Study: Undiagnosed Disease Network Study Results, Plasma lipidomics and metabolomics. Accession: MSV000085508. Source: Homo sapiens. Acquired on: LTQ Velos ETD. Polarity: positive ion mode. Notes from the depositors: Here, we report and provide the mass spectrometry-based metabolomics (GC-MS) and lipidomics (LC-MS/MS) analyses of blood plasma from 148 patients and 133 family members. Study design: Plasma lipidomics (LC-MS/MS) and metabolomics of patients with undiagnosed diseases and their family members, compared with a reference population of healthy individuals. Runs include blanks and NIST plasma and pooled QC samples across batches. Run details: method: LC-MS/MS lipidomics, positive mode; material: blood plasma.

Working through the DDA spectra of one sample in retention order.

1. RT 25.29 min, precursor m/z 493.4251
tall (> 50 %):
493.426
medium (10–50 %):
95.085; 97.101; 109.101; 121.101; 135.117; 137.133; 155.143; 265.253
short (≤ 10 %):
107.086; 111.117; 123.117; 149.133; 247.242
Composition C31H57O4+; not identified further. (p = 0.98).
Peak formulas, by exact mass: 95.085 C7H11+; 97.101 C7H13+; 107.086 C8H11+; 109.101 C8H13+; 111.117 C8H15+; 121.101 C9H13+; 123.117 C9H15+; 135.117 C10H15+; 137.133 C10H17+; 149.133 C11H17+; 155.143 C10H19O+; 247.242 C18H31+; 265.253 C18H33O+; 493.426 precursor

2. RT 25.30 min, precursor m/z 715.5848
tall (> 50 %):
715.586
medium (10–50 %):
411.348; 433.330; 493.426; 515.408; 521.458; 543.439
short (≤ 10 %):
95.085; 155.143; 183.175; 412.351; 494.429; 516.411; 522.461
C43H80NaO6+; most likely C43H80O6 as [M+Na]+. No structure assigned. (p = 0.99).
Peak formulas, by exact mass: 95.085 C7H11+; 155.143 C10H19O+; 183.175 C12H23O+; 411.348 C25H47O4+; 493.426 C31H57O4+; 515.408 C31H56NaO4+; 521.458 C33H61O4+; 543.439 C33H60NaO4+; 715.586 precursor

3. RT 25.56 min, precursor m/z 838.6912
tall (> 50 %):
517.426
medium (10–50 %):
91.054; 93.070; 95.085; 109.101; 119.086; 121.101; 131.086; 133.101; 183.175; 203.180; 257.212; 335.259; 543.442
triacylglycerol; TG 50:7; C53H88O6; [M+NH4]+.
Peak formulas, by exact mass: 91.054 C7H7+; 93.070 C7H9+; 95.085 C7H11+; 109.101 C8H13+; 119.086 C9H11+; 121.101 C9H13+; 131.086 C10H11+; 133.101 C10H13+; 183.175 C12H23O+; 203.180 C15H23+; 257.212 C15H29O3+; 335.259 C21H35O3+; 517.426 C33H57O4+; 543.442 C35H59O4+

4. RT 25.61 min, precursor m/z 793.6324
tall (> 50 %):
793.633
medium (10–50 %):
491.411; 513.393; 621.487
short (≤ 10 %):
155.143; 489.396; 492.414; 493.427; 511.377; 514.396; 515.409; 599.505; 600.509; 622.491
C49H86NaO6+; most likely C49H86O6 as [M+Na]+. No structure assigned. (p = 0.94).
Peak formulas, by exact mass: 155.143 C10H19O+; 489.396 C31H53O4+; 491.411 C31H55O4+; 493.427 C31H57O4+; 599.505 C39H67O4+; 621.487 C39H66NaO4+; 793.633 precursor

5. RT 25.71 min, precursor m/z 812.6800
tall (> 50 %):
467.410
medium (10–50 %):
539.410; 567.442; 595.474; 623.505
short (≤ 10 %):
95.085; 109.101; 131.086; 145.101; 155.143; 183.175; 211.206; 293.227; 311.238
Level 3: TG 48:6 | C51H86O6 | [M+NH4]+.
Peak formulas, by exact mass: 95.085 C7H11+; 109.101 C8H13+; 131.086 C10H11+; 155.143 C10H19O+; 183.175 C12H23O+; 211.206 C14H27O+; 293.227 C22H29+; 311.238 C22H31O+; 467.410 C29H55O4+; 539.410 C35H55O4+; 567.442 C37H59O4+; 595.474 C39H63O4+; 623.505 C41H67O4+

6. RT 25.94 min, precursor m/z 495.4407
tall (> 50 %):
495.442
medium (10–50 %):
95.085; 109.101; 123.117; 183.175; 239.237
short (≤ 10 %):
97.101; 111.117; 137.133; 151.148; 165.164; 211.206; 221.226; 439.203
Composition C31H59O4+; not identified further. (p = 0.98).
Peak formulas, by exact mass: 95.085 C7H11+; 97.101 C7H13+; 109.101 C8H13+; 111.117 C8H15+; 123.117 C9H15+; 137.133 C10H17+; 151.148 C11H19+; 165.164 C12H21+; 183.175 C12H23O+; 221.226 C16H29+; 239.237 C16H31O+; 495.442 precursor

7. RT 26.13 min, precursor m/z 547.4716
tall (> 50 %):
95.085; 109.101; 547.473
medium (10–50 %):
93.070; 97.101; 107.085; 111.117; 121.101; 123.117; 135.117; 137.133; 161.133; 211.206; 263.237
Composition C35H63O4+; not identified further. (p = 0.97).
Peak formulas, by exact mass: 93.070 C7H9+; 95.085 C7H11+; 97.101 C7H13+; 107.085 C8H11+; 109.101 C8H13+; 111.117 C8H15+; 121.101 C9H13+; 123.117 C9H15+; 135.117 C10H15+; 137.133 C10H17+; 161.133 C12H17+; 211.206 C14H27O+; 263.237 C18H31O+; 547.473 precursor

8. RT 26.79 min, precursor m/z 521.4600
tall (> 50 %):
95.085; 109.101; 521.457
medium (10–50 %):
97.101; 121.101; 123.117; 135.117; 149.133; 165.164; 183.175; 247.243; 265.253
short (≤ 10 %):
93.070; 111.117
C33H61O4+; most likely C33H62O5 as [M+H-H2O]+. No structure assigned. (p = 0.93).
Peak formulas, by exact mass: 93.070 C7H9+; 95.085 C7H11+; 97.101 C7H13+; 109.101 C8H13+; 111.117 C8H15+; 121.101 C9H13+; 123.117 C9H15+; 135.117 C10H15+; 149.133 C11H17+; 165.164 C12H21+; 183.175 C12H23O+; 247.243 C18H31+; 265.253 C18H33O+; 521.457 precursor

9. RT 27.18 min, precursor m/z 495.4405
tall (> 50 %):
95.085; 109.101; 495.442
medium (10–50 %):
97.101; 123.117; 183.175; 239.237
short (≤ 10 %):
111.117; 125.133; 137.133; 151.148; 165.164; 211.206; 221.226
Composition C31H59O4+; not identified further. Likely class: Glycerolipids. (p = 0.98).
Peak formulas, by exact mass: 95.085 C7H11+; 97.101 C7H13+; 109.101 C8H13+; 111.117 C8H15+; 123.117 C9H15+; 137.133 C10H17+; 165.164 C12H21+; 183.175 C12H23O+; 221.226 C16H29+; 239.237 C16H31O+; 495.442 precursor

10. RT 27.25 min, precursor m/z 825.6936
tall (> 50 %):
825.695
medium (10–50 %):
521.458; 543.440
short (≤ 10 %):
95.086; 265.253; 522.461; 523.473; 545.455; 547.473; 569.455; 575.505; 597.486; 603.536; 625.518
C51H94NaO6+; most likely C51H94O6 as [M+Na]+. No structure assigned. Likely class: Glycerolipids. (p = 0.95).
Peak formulas, by exact mass: 95.086 C7H11+; 265.253 C18H33O+; 521.458 C33H61O4+; 523.473 C33H63O4+; 569.455 C35H62NaO4+; 597.486 C37H66NaO4+; 625.518 C39H70NaO4+; 825.695 precursor

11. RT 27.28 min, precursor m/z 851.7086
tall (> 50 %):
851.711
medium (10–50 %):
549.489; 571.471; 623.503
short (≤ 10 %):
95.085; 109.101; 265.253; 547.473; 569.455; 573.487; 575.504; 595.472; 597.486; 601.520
C53H96NaO6+; most likely C53H96O6 as [M+Na]+. No structure assigned. (p = 0.96).
Peak formulas, by exact mass: 95.085 C7H11+; 109.101 C8H13+; 265.253 C18H33O+; 595.472 C37H64NaO4+; 623.503 C39H68NaO4+; 851.711 precursor

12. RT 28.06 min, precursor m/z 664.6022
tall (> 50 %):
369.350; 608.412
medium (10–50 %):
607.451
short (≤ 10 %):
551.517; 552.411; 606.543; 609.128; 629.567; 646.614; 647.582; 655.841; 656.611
Fragments are those of a cholesteryl ester. Mass fits CE 18:3, C45H74O2, as [M+NH4]+.

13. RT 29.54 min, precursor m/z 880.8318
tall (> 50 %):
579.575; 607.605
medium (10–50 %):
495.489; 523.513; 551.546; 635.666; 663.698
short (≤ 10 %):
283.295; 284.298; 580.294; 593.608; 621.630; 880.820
C55H110NO6+; most likely C55H106O6 as [M+NH4]+. No structure assigned. (p = 0.96).
Peak formulas, by exact mass: 579.575 C38H75O3+; 607.605 C40H79O3+; 663.698 C45H91O2+

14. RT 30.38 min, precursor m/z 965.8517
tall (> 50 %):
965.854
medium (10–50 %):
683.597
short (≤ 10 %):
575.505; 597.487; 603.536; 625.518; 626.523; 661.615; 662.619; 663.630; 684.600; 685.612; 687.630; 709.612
Tentative composition C61H114NaO6+.
Peak formulas, by exact mass: 575.505 C37H67O4+; 597.487 C37H66NaO4+; 625.518 C39H70NaO4+; 661.615 C43H81O4+; 709.612 C45H82NaO4+; 965.854 precursor
